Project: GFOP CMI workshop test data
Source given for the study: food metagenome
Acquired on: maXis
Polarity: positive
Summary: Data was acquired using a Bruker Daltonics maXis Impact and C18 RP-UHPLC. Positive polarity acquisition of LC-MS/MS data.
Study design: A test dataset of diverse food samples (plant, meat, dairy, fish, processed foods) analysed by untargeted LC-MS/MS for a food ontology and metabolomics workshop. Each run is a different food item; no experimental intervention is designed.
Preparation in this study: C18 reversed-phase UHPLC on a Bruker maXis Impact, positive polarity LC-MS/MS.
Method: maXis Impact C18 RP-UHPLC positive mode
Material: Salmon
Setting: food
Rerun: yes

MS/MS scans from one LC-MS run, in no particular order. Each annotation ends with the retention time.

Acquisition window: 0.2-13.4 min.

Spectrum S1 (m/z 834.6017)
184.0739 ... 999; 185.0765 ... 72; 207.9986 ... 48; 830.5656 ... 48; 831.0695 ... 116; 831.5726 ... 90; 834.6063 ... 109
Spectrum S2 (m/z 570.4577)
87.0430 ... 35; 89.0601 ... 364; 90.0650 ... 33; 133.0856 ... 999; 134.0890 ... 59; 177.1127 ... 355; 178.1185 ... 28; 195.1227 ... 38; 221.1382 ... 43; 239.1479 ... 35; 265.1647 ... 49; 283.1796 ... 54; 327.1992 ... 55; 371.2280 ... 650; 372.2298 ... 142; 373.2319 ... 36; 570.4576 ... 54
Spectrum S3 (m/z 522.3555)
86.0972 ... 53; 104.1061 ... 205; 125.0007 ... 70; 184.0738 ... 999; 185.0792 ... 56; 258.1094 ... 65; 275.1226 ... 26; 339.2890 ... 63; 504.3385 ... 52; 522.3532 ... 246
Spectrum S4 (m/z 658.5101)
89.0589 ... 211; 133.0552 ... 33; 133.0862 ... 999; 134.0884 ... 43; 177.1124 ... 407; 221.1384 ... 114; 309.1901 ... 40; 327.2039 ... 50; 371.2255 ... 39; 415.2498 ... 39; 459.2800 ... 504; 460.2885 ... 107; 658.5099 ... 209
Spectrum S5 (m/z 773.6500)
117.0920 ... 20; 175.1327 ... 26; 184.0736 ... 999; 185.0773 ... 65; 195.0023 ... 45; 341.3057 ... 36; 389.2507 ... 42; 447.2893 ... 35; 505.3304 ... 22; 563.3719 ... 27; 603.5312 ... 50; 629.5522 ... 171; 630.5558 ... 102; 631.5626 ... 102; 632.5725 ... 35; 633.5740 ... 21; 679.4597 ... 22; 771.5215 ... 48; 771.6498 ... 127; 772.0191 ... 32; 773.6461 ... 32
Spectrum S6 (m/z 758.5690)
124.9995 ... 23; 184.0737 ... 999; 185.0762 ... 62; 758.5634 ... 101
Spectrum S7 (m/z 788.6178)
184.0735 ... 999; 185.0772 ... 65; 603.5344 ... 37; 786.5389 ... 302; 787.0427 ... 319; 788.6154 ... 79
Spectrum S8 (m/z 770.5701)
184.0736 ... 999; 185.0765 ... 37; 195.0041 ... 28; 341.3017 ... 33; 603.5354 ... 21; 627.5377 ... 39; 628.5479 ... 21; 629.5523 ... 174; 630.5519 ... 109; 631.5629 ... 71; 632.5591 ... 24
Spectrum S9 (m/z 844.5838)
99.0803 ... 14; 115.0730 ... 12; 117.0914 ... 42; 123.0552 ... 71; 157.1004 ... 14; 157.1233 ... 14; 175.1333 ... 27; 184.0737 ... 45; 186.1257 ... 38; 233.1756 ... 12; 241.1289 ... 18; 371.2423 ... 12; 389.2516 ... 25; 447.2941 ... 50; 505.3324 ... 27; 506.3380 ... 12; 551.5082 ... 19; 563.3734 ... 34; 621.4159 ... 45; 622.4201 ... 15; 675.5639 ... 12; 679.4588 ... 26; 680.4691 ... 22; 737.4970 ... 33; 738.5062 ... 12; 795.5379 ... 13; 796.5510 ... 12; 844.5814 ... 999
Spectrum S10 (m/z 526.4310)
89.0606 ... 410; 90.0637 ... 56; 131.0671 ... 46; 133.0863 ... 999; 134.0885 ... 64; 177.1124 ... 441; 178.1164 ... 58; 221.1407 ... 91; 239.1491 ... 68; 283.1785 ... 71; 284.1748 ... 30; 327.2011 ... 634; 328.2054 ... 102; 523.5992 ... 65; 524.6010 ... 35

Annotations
S1 (834.6017): Fragments are those of a phosphatidylcholine. Mass fits PC 40:6, C48H84NO8P, as [M+H]+. RT 10.0 min.
S2 (570.4577): C29H64NO9+; most likely C29H60O9 as [M+NH4]+. No structure assigned. RT 8.1 min.
Possible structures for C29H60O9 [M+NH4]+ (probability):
  CCCCCCCCCCCC(C)OCCOCCOCCOCCOCCOCCOCCOCCO (0.26)
  CCCCCCCCCCCCCOCCOCCOCCOCCOCCOCCOCCOCCO (0.14)
  CCCCCCCCCCC(CC)OCCOCCOCCOCCOCCOCCOCCOCCO (in silico) (0.04)
  CCCCCCC(CCCCCC)OCCOCCOCCOCCOCCOCCOCCOCCO (in silico) (0.03)
  something else (0.53)
S3 (522.3555): Fragments are those of a lysophosphatidylcholine. Mass fits LPC 18:1, C26H52NO7P, as [M+H]+. Double-bond position and branching are not determined. RT 7.2 min.
S4 (658.5101): C33H72NO11+; most likely C33H68O11 as [M+NH4]+. No structure assigned. RT 8.1 min.
Possible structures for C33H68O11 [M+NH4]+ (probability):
  CCCCCCCCCCCC(C)OCCOCCOCCOCCOCCOCCOCCOCCOCCOCCO (0.13)
  C13-Alcohol-10-ethoxylate, CCCCCCCCCCCCCOCCOCCOCCOCCOCCOCCOCCOCCOCCOCCO (0.11)
  something else (0.76)
S5 (773.6500): sphingomyelin; SM 39:1;O2; C44H89N2O6P; [M+H]+. RT 10.1 min.
S6 (758.5690): phosphatidylcholine; PC 34:2; C42H80NO8P; [M+H]+. RT 9.9 min.
S7 (788.6178): Fragments are those of a phosphatidylcholine. Mass fits PC 36:1, C44H86NO8P, as [M+H]+. Sum composition; the individual chains are not resolved. RT 10.1 min.
S8 (770.5701): Peaks explained: 629.5523 C41H73O4+, 184.0736 C5H15NO4P+. Ion formula C43H81NO8P+; adduct and structure open. Class: Glycerophospholipids. (p = 1.00). RT 10.1 min.
S9 (844.5838): Precursor ion composition C49H83NO8P+; no structure assigned. RT 10.5 min.
S10 (526.4310): C27H60NO8+; most likely C27H56O8 as [M+NH4]+. No structure assigned. Class: Organooxygen compounds. RT 8.1 min.
Possible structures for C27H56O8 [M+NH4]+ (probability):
  CCCCCCCCCCCCCOCCOCCOCCOCCOCCOCCOCCO (0.19)
  CCCCCCCCCCCC(C)OCCOCCOCCOCCOCCOCCOCCO (in silico) (0.10)
  something else (0.71)
